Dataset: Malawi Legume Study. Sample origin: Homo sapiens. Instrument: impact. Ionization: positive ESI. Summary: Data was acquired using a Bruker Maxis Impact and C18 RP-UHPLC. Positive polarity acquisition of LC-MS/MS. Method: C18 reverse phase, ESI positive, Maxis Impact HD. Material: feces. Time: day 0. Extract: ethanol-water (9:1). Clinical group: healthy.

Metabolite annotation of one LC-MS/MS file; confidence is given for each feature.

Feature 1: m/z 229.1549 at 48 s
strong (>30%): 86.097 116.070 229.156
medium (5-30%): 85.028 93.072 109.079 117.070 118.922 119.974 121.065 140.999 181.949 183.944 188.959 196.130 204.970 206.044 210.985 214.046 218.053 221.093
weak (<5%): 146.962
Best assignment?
C11H21N2O3+; most likely C11H20N2O3 as [M+H]+. No structure assigned. Estimated probability 0.93.
Peak assignments: m/z 85.028 C4H5O2+; m/z 86.097 C5H12N+; m/z 116.070 C5H10NO2+; m/z 117.070 C9H9+; m/z 121.065 C8H9O+; m/z 229.156 precursor
Structure candidates for C11H20N2O3 [M+H]+, most likely first: H-Ile-Pro-OH, CCC(C)C(N)C(=O)N1CCCC1C(=O)O: 10%; Leucylproline, CC(C)CC(N)C(=O)N1CCCC1C(=O)O: 7%; not listed: 83%

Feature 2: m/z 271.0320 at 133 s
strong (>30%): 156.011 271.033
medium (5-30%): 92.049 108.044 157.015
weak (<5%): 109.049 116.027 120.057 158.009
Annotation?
C9H10N4O2S2, seen as [M+H]+. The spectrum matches sulfamethizole, Cc1nnc(NS(=O)(=O)c2ccc(N)cc2)s1 (MSI level 2).
Peak assignments: m/z 92.049 C6H6N+ (*c1ccc(N)cc1); m/z 108.044 C6H6NO+; m/z 116.027 C3H6N3S+; m/z 156.011 C6H6NO2S+ (*S(=O)(=O)c1ccc(N)cc1); m/z 158.009 C6H8NS2+; m/z 271.033 precursor

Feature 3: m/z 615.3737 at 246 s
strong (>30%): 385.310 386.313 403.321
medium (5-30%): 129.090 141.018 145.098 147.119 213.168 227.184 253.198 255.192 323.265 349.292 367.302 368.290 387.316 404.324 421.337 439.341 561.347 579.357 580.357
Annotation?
C32H55O11+; most likely C32H54O11 as [M+H]+. No structure assigned. Estimated probability 0.95.
Peak assignments: m/z 129.090 C7H13O2+; m/z 141.018 C6H5O4+; m/z 349.292 C19H41O5+; m/z 385.310 C26H41O2+; m/z 403.321 C26H43O3+; m/z 439.341 C26H47O5+; m/z 561.347 C32H49O8+; m/z 579.357 C32H51O9+

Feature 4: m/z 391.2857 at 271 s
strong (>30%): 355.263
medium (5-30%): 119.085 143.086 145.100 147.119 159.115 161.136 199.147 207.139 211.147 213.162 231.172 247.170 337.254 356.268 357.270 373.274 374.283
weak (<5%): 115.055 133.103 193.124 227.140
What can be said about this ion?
Ion formula C24H39O4+; adduct and structure open. Estimated probability 1.00.
Peak assignments: m/z 115.055 C9H7+; m/z 119.085 C9H11+; m/z 133.103 C10H13+; m/z 143.086 C11H11+; m/z 145.100 C11H13+; m/z 199.147 C15H19+; m/z 207.139 C13H19O2+; m/z 211.147 C16H19+; m/z 213.162 C16H21+; m/z 247.170 C16H23O2+; m/z 337.254 C24H33O+; m/z 355.263 C24H35O2+; m/z 373.274 C24H37O3+

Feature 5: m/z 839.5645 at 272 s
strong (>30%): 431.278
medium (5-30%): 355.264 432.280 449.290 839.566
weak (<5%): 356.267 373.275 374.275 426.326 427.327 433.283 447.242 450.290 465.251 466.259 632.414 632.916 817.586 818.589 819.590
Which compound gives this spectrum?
Ion formula C48H80NaO10+; adduct and structure open. Estimated probability 1.00.

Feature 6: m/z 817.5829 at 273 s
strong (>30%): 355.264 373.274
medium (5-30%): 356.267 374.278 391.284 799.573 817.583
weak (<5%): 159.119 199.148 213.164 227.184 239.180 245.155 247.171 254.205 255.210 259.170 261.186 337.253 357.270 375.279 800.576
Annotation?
Ion formula C48H81O10+; adduct and structure open. Class: Steroids and steroid derivatives. Estimated probability 1.00.
Peak assignments: m/z 213.164 C16H21+; m/z 355.264 C24H35O2+; m/z 373.274 C24H37O3+; m/z 391.284 C24H39O4+; m/z 799.573 C48H79O9+; m/z 817.583 precursor
Structure candidates for C24H40O5 [2M+H]+, most likely first: cholic acid, CC(CCC(=O)O)C1CCC2C3C(O)CC4CC(O)CCC4(C)C3CC(O)C12C: 30%; not listed: 70%

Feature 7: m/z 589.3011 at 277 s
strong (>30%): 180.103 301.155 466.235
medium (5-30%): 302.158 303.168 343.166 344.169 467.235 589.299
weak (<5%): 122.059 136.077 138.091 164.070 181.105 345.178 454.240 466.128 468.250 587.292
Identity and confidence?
C33H41N4O6+; most likely C33H40N4O6 as [M+H]+. No structure assigned. Estimated probability 0.97.
Peak assignments: m/z 180.103 C10H14NO2+; m/z 301.155 C17H21N2O3+; m/z 343.166 C19H23N2O4+; m/z 467.235 C30H31N2O3+
Structure candidates for C33H40N4O6 [M+H]+, most likely first: C=CC1=C(C)C(Cc2[nH]c(Cc3[nH]c(CC4NC(=O)C(C)=C4C=C)c(C)c3CCC(=O)O)c(CCC(=O)O)c2C)NC1=O: 40%; C=CC1=C(C)C(Cc2[nH]c(Cc3[nH]c(CC4NC(=O)C(C=C)=C4C)c(C)c3CCC(=O)O)c(CCC(=O)O)c2C)NC1=O (in silico): 3%; not listed: 57%

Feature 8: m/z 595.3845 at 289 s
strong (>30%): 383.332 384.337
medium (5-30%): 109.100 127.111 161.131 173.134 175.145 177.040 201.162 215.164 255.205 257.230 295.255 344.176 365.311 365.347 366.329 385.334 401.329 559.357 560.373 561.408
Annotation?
Ion formula C33H55O9+; adduct and structure open. Class: Steroids and steroid derivatives. Estimated probability 0.91.
Peak assignments: m/z 127.111 C8H15O+; m/z 173.134 C13H17+; m/z 177.040 C6H9O6+; m/z 215.164 C12H23O3+; m/z 383.332 C27H43O+; m/z 401.329 C23H45O5+

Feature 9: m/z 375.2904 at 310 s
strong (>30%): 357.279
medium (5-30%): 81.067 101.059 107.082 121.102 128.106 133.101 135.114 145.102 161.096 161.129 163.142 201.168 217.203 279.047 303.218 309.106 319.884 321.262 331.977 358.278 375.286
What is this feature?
Ion formula C24H39O3+; adduct and structure open. Estimated probability 1.00.
Peak assignments: m/z 101.059 C5H9O2+; m/z 121.102 C9H13+; m/z 133.101 C10H13+; m/z 145.102 C11H13+; m/z 161.096 C11H13O+; m/z 357.279 C24H37O2+; m/z 375.286 precursor

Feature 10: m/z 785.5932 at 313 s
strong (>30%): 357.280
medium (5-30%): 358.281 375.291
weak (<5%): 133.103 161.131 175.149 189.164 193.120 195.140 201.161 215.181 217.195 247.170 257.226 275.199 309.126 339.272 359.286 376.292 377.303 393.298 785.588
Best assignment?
Ion formula C48H81O8+; adduct and structure open. Estimated probability 1.00.
Peak assignments: m/z 357.280 C24H37O2+; m/z 375.291 C24H39O3+; m/z 785.588 precursor

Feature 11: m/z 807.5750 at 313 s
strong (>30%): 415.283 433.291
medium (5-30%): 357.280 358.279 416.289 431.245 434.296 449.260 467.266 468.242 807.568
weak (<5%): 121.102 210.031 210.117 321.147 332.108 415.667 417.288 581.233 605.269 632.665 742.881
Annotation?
Ion formula C48H80NaO8+; adduct and structure open. Estimated probability 0.97.
Peak assignments: m/z 357.280 C24H37O2+; m/z 431.245 C25H35O6+; m/z 467.266 C25H39O8+; m/z 807.568 precursor

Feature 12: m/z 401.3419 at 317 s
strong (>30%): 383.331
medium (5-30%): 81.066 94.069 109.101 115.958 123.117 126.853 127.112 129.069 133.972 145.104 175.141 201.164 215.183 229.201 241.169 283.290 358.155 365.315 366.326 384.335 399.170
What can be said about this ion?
Ion formula C27H45O2+; adduct and structure open. Class: Steroids and steroid derivatives. Estimated probability 0.99.
Peak assignments: m/z 109.101 C8H13+; m/z 123.117 C9H15+; m/z 127.112 C8H15O+; m/z 201.164 C15H21+; m/z 383.331 C27H43O+
Structure candidates, most likely first: alfacalcidol, C=C1C(=CC=C2CCCC3(C)C2CCC3C(C)CCCC(C)C)CC(O)CC1O as [M+H]+: 18%; cholesta-5,7-dien-3beta,25-diol, CC(CCCC(C)(C)O)C1CCC2C3=CC=C4CC(O)CCC4(C)C3CCC21C as [M+H]+: 11%; 7alpha,25-dihydroxycholesterol, CC(CCCC(C)(C)O)C1CCC2C3C(O)C=C4CC(O)CCC4(C)C3CCC12C as [M+H-H2O]+: 9%; 3beta-hydroxy-5-cholesten-26-al, CC(C=O)CCCC(C)C1CCC2C3CC=C4CC(O)CCC4(C)C3CCC12C as [M+H]+: 5%; not listed: 57%

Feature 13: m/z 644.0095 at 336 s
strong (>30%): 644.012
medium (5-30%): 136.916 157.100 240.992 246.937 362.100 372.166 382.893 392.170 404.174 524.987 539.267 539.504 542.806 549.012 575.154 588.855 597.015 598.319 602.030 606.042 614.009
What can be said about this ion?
No annotation.

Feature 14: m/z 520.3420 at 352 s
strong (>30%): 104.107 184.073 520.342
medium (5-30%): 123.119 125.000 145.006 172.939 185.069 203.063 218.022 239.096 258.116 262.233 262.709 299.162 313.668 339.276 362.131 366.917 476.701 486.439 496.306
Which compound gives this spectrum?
[M+H]+ of LPC 18:2, C26H50NO7P (rule-based lipid annotation).
Peak assignments: m/z 104.107 C5H14NO+; m/z 125.000 C2H6O4P+; m/z 184.073 C5H15NO4P+; m/z 218.022 C7H9NO5P+; m/z 299.162 C12H28O6P+; m/z 520.342 precursor

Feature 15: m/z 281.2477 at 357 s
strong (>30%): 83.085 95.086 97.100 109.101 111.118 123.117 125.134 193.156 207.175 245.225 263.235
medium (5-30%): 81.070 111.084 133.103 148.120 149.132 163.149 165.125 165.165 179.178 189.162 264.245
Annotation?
Ion formula C18H33O2+; adduct and structure open. Estimated probability 1.00.
Peak assignments: m/z 81.070 C6H9+; m/z 83.085 C6H11+; m/z 95.086 C7H11+; m/z 97.100 C7H13+; m/z 109.101 C8H13+; m/z 111.118 C8H15+; m/z 123.117 C9H15+; m/z 125.134 C9H17+; m/z 149.132 C11H17+; m/z 163.149 C12H19+; m/z 165.165 C12H21+; m/z 207.175 C14H23O+; m/z 245.225 C18H29+; m/z 263.235 C18H31O+

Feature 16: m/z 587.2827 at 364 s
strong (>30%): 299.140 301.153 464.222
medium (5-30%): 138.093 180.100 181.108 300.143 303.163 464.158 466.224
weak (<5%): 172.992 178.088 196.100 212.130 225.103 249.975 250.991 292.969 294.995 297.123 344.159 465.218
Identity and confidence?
C33H39N4O6+; most likely C33H38N4O6 as [M+H]+. No structure assigned. Estimated probability 0.93.
Peak assignments: m/z 225.103 C14H13N2O+; m/z 297.123 C17H17N2O3+; m/z 299.140 C17H19N2O3+; m/z 344.159 C18H22N3O4+; m/z 465.218 C30H29N2O3+
Structure candidates for C33H38N4O6 [M+H]+, most likely first: C=CC1=C(C)C(=Cc2[nH]c(Cc3[nH]c(CC4NC(=O)C(C)=C4C=C)c(C)c3CCC(=O)O)c(CCC(=O)O)c2C)NC1=O: 30%; not listed: 70%

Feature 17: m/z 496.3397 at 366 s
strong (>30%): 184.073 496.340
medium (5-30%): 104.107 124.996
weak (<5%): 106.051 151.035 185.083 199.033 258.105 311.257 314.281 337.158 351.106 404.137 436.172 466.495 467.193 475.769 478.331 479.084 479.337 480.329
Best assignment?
Level 3: LPC 16:0 | C24H50NO7P | [M+H]+. The spectrum gives chain length, not branching or attachment site.
Peak assignments: m/z 104.107 C5H14NO+; m/z 184.073 C5H15NO4P+; m/z 311.257 C19H35O3+; m/z 478.331 C24H49NO6P+; m/z 496.340 precursor

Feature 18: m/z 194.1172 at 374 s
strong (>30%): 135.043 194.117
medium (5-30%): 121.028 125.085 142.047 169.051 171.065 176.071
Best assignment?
C11H16NO2+; most likely C11H15NO2 as [M+H]+. No structure assigned. Estimated probability 0.94.
Peak assignments: m/z 121.028 C7H5O2+; m/z 135.043 C8H7O2+; m/z 194.117 precursor
Structure candidates for C11H15NO2 [M+H]+, most likely first: 1,3-Benzodioxolylbutanamine, CCC(N)Cc1ccc2c(c1)OCO2: 8%; CC(N)CCc1ccc2cc1OCO2: 3%; not listed: 89%

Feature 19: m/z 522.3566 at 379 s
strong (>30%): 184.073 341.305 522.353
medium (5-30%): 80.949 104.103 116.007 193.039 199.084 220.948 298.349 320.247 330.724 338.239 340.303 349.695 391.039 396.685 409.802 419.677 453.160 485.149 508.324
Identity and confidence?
Ion formula C26H53NO7P+; adduct and structure open. Class: Glycerophospholipids. Estimated probability 0.98.
Peak assignments: m/z 184.073 C5H15NO4P+; m/z 298.349 C20H44N+; m/z 341.305 C21H41O3+; m/z 522.353 precursor

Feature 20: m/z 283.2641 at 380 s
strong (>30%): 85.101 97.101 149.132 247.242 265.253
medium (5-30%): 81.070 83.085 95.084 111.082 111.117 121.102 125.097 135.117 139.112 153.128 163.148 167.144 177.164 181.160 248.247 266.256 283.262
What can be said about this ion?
Ion formula C18H35O2+; adduct and structure open. Estimated probability 1.00.
Peak assignments: m/z 81.070 C6H9+; m/z 83.085 C6H11+; m/z 85.101 C6H13+; m/z 95.084 C7H11+; m/z 97.101 C7H13+; m/z 111.117 C8H15+; m/z 121.102 C9H13+; m/z 125.097 C8H13O+; m/z 135.117 C10H15+; m/z 139.112 C9H15O+; m/z 149.132 C11H17+; m/z 153.128 C10H17O+; m/z 167.144 C11H19O+; m/z 181.160 C12H21O+; m/z 247.242 C18H31+; m/z 265.253 C18H33O+; m/z 283.262 precursor
